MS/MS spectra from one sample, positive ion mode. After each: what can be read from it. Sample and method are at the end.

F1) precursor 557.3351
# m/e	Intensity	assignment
65.0103	3
70.0660	100	C4H8N+
71.0696	3
72.0552	3
72.9112	3
77.9154	2
79.0623	3
84.0817	4	C5H10N+
86.0974	6	C5H12N+
128.1033	3
129.1020	3
150.0585	3
154.1230	31	C9H16NO+
154.1966	3
156.0665	3
173.8641	4
182.1183	38	C10H16NO2+
182.2033	3
213.8651	3
229.1557	18	C11H21N2O3+
239.1022	3
279.1709	3
329.1150	5	C17H17N2O5+
461.8587	4
499.5997	4
Identity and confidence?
Likely formula C30H44N4O6 ([M+H]+, ion C30H45N4O6+). Likely class: Polypeptides. tR 572 s.

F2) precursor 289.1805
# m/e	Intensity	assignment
67.0551	14
79.0551	24	C6H7+
81.0707	28	C6H9+
85.0294	18
91.0551	23	C7H7+
93.0707	22	C7H9+
95.0863	25	C7H11+
105.0705	34	C8H9+
107.0861	14	C8H11+
113.0240	17
117.0704	22	C9H9+
119.0861	43	C9H11+
129.0705	24	C10H9+
131.0860	59	C10H11+
133.1020	19	C10H13+
143.0860	30	C11H11+
145.1017	49	C11H13+
147.1173	13	C11H15+
155.0859	20	C12H11+
157.1015	17	C12H13+
159.1173	29	C12H15+
161.1329	74	C12H17+
169.1017	31	C13H13+
171.1174	29	C13H15+
183.1177	17	C14H15+
185.1332	45	C14H17+
187.1487	74	C14H19+
211.1489	52	C16H19+ (C2H6O3 lost)
213.1283	13
225.1644	30
229.1593	43	C16H21O+ (C2H4O2 lost)
231.1387	35
243.1753	17
253.1595	34	C18H21O+ (2 H2O lost)
271.1697	96	C18H23O2+ (H2O lost)
289.1806	100	C18H25O3+ (precursor)
Annotation?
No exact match. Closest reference: 4-hydroxy-6-[2-(2-methyl-1,2,4a,5,6,7,8,8a-octahydronaphthalen-1-yl)ethyl]oxan-2-one, CC1C=CC2CCCCC2C1CCC1CC(O)CC(=O)O1 ([M+H]+ 293.2111), shifted by -4.0313 (-H4). (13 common, 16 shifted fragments) That gives C18H24O3 ([M+H]+). Treat the relationship as a lead only. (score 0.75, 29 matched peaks). tR 573 s.

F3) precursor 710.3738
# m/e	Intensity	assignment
56.9780	3
60.0893	2
67.9818	2
70.0660	76	C4H8N+
86.0972	23	C5H12N+
115.0871	3
131.0201	3
131.0251	3
133.1367	3
141.8996	3
151.0376	3
158.8064	3
167.0820	10	C8H11N2O2+
184.1085	6	C8H14N3O2+
212.1035	58	C9H14N3O3+
229.1553	100	C11H21N2O3+
265.3100	3
309.1441	4
321.6864	3
338.2895	3
419.8110	3
423.2266	4
440.2521	47
522.7572	3
688.2114	4
What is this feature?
Likely formula C32H51N7O11 ([M+H]+, ion C32H52N7O11+). Likely class: Peptidomimetics. tR 579 s.

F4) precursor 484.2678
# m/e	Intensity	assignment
70.0660	100	C4H8N+
72.0818	8	C4H10N+
86.0973	28	C5H12N+
95.9764	5
96.9799	5
97.9173	4
99.9022	5
116.0712	6	C5H10NO2+
141.1031	6	C7H13N2O+
183.1501	9	C10H19N2O+
215.1395	29	C10H19N2O3+
216.1437	5
228.1581	5	C8H18N7O+
233.9715	6
244.1302	5	C10H18N3O4+
302.2927	5
456.2721	64
484.2684	57	C24H34N7O4+ (precursor)
Identity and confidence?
Likely formula C24H33N7O4 ([M+H]+, ion C24H34N7O4+). Likely class: Carboxylic acids and derivatives. tR 580 s.

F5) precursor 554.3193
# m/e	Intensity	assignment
70.0660	78	C4H8N+
72.0817	2
86.0971	10	C5H12N+
116.0709	10	C5H10NO2+
126.0554	5	C6H8NO2+
136.0760	5	C8H10NO+
183.1500	5	C10H19N2O+
195.1134	6	C10H15N2O2+
201.1238	8	C9H17N2O3+
211.1453	5	C11H19N2O2+
217.1335	3
229.1193	2
229.1553	55	C11H21N2O3+
245.1303	2
326.2083	100	C16H28N3O4+
What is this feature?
Likely formula C26H43N5O8 ([M+H]+, ion C26H44N5O8+). Likely class: Polypeptides. tR 581 s.
Chance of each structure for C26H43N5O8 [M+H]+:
  11% CCC(C)C(NC(=O)C1CCCN1C(=O)C1CCCN1C(=O)C(NC(=O)C(N)CC(=O)O)C(C)CC)C(=O)O (in silico)
  89% none of these

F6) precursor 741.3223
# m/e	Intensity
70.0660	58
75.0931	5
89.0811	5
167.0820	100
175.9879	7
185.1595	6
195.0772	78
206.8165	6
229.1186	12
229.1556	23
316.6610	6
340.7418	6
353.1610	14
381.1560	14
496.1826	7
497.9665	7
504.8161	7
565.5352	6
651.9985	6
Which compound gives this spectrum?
Unassigned. tR 582 s.

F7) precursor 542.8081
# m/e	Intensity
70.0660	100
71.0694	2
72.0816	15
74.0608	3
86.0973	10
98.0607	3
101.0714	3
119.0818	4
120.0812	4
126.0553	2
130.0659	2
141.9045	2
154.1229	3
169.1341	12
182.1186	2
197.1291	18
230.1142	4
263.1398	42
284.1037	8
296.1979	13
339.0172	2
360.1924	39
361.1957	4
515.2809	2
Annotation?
Unknown. tR 582 s.

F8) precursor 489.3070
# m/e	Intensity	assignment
70.0660	100	C4H8N+
84.0814	3
86.0972	44	C5H12N+
98.0608	3
110.0716	3
116.0713	11	C5H10NO2+
120.0813	4	C8H10N+
173.1293	3
183.1499	50	C10H19N2O+
211.1448	45	C11H19N2O2+
217.1342	4
229.1548	16	C11H21N2O3+
263.1394	9	C14H19N2O3+
279.1706	10	C15H23N2O3+
324.2294	4	C17H30N3O3+
326.2071	5
331.1461	2
376.2245	21	C20H30N3O4+
406.2280	2
471.5303	2
489.3098	25	C26H41N4O5+ (precursor)
Identity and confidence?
Likely formula C26H40N4O5 ([M+H]+, ion C26H41N4O5+). Likely class: Polypeptides. tR 584 s.
Chance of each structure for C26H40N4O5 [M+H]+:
  8% CCC(C)C(NC(=O)C(NC(=O)C1CCCN1C(=O)C(N)Cc1ccccc1)C(C)CC)C(=O)O (in silico)
  4% CCC(C)C(NC(=O)C1CCCN1C(=O)C(N)Cc1ccccc1)C(=O)NC(CC(C)C)C(=O)O (in silico)
  3% CCC(C)C(NC(=O)C(CC(C)C)NC(=O)C1CCCN1C(=O)C(N)Cc1ccccc1)C(=O)O (in silico)
  85% none of these

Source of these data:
Species: Bacillus amyloliquefaciens
MS platform: Q Exactive
Preparation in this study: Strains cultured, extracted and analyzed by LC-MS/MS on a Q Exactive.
Strain: GZYCT-4
Dataset: Tiny Earth JGI strains Batch 1
